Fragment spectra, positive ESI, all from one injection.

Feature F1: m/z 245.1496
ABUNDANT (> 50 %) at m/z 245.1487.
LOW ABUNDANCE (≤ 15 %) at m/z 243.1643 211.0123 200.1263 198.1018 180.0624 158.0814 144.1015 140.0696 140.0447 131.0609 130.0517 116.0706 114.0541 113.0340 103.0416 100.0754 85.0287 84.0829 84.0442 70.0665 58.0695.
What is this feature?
The ion is C11H21N2O4+. (p = 0.98). Retention 21 s.
Peaks:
- 245.1487 C11H21N2O4+ precursor
- 158.0814 C7H12NO3+ (C4H9NO lost)
- 144.1015 C7H14NO2+
- 140.0696 C7H10NO2+
- 131.0609 C8H7N2+
- 130.0517 C8H6N2+•
- 116.0706 C5H10NO2+
- 114.0541 C5H8NO2+
- 113.0340 C4H5N2O2+
- 103.0416 C7H5N+•
- 100.0754 C5H10NO+
- 85.0287 C4H5O2+
- 84.0442 C4H6NO+

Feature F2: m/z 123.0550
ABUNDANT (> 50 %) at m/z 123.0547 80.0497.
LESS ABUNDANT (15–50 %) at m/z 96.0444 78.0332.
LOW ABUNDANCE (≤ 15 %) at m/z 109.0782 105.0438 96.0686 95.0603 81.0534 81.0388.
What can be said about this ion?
Ion C6H7N2O+, likely [M+H]+ of C6H6N2O; structure open. Likely class: Pyridines and derivatives. (p = 0.99). Retention 20 s.
Peaks:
- 123.0547 C6H7N2O+ precursor
- 105.0438 C6H5N2+ (H2O lost)
- 96.0444 C5H6NO+ (HCN lost)
- 95.0603 C5H7N2+ (CO lost)
- 80.0497 C5H6N+ (HNCO lost)
- 78.0332 C5H4N+ (CH3NO lost)
Candidates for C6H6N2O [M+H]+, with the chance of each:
- 4H-pyridine-4-carboxamide, NC(=O)C1C=C=NC=C1 (19%)
- Nicotinamide, NC(=O)c1cccnc1 (15%)
- not listed (66%)

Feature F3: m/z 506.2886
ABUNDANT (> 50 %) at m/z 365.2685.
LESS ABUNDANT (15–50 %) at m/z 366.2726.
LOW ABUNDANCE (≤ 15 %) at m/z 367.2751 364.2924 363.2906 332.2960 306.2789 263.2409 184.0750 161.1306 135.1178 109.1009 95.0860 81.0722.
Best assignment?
The ion is C24H45NO8P+. Likely class: Glycerophospholipids. (p = 0.93). Retention 419 s.
Peaks:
- 365.2685 C22H37O4+
- 363.2906 C23H39O3+
- 306.2789 C20H36NO+
- 135.1178 C10H15+
- 109.1009 C8H13+
- 95.0860 C7H11+

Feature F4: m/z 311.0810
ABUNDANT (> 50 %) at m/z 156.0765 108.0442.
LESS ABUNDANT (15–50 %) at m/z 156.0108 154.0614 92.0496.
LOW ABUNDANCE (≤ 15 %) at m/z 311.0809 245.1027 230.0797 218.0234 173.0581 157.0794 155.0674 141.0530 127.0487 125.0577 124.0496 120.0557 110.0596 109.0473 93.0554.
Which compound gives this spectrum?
Putatively Sulfadimethoxine (C12H14N4O4S, [M+H]+): COc1cc(NS(=O)(=O)c2ccc(N)cc2)nc(OC)n1 Could also be Sulfadoxine (COc1ncnc(NS(=O)(=O)c2ccc(N)cc2)c1OC). Class: Benzenoids > Benzene and substituted derivatives. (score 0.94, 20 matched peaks). Retention 264 s.
Peaks:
- 311.0809 C12H15N4O4S+ precursor
- 245.1027 C12H13N4O2+ (H2O2S lost)
- 218.0234 C6H8N3O4S+ (C6H7N lost)
- 173.0581 C9H7N3O+•
- 156.0765 C6H10N3O2+
- 156.0108 C6H6NO2S+
- 154.0614 C6H8N3O2+
- 124.0496 C5H6N3O+
- 110.0596 C6H8NO+
- 108.0442 C6H6NO+
- 92.0496 C6H6N+

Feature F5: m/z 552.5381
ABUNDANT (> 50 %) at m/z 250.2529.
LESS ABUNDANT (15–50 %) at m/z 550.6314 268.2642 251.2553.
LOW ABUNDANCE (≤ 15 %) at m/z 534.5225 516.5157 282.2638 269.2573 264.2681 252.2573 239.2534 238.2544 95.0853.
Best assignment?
Ion C35H70NO3+, likely [M+H]+ of C35H69NO3; structure open. Likely class: Sphingolipids. (p = 1.00). Retention 704 s.
Peaks:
- 534.5225 C35H68NO2+ (H2O lost)
- 268.2642 C17H34NO+
- 264.2681 C18H34N+
- 250.2529 C17H32N+

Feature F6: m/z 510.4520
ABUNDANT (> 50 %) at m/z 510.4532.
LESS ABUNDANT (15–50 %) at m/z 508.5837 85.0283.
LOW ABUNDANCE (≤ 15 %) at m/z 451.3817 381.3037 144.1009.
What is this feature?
Lipid: CAR 24:1 (C31H59NO4, [M+H]+). The chain is known only by its carbons and double bonds. Retention 572 s.
Peaks:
- 510.4532 C31H60NO4+ precursor
- 85.0283 C4H5O2+

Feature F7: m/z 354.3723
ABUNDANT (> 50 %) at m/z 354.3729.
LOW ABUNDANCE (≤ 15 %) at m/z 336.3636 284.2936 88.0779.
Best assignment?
The ion is C23H48NO+. (p = 0.95). Retention 658 s.
Peaks:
- 354.3729 C23H48NO+ precursor
- 336.3636 C23H46N+ (H2O lost)
- 284.2936 C18H38NO+ (C5H10 lost)

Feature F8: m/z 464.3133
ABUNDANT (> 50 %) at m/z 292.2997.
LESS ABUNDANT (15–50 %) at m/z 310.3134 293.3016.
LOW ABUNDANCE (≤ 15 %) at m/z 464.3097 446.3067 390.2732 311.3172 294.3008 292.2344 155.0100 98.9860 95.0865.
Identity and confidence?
LPE O-18:2, C23H46NO6P, [M+H]+ (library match). The chain is known only by its carbons and double bonds. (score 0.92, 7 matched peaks). Retention 438 s.
Peaks:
- 464.3097 C23H47NO6P+ precursor
- 292.2997 C20H38N+
- 155.0100 C3H8O5P+

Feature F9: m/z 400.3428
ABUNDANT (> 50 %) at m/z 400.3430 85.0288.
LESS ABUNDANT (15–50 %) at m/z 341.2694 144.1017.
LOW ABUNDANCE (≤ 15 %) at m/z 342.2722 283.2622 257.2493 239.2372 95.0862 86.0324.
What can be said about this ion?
The ion is C23H46NO4+. Likely class: Fatty Acyls. (p = 1.00). Retention 443 s.
Peaks:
- 400.3430 C23H46NO4+ precursor
- 341.2694 C20H37O4+ (C3H9N lost)
- 239.2372 C16H31O+
- 144.1017 C7H14NO2+
- 85.0288 C4H5O2+

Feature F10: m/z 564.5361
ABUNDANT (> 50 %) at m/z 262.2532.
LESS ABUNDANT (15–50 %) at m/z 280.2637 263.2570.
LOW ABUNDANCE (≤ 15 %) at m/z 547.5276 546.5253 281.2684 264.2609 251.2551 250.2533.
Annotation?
Ion C36H70NO3+, likely [M+H]+ of C36H69NO3; structure open. Likely class: Sphingolipids. (p = 0.95). Retention 687 s.
Peaks:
- 280.2637 C18H34NO+
- 262.2532 C18H32N+
- 250.2533 C17H32N+

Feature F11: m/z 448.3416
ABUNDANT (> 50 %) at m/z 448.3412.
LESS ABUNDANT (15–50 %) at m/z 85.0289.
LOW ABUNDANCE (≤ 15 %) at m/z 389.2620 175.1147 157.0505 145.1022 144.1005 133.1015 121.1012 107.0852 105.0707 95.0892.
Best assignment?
The ion is C27H46NO4+. Likely class: Fatty Acyls. (p = 1.00). Retention 429 s.
Peaks:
- 448.3412 C27H46NO4+ precursor
- 157.0505 C7H9O4+
- 133.1015 C10H13+
- 121.1012 C9H13+
- 107.0852 C8H11+
- 105.0707 C8H9+
- 85.0289 C4H5O2+

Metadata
Source given for the study: food metagenome
Mass spectrometer: maXis
Material: food
Method: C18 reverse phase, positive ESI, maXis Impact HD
Extract: ethanol-water
Project: GFOP - Food - Plate1-26;28
MassIVE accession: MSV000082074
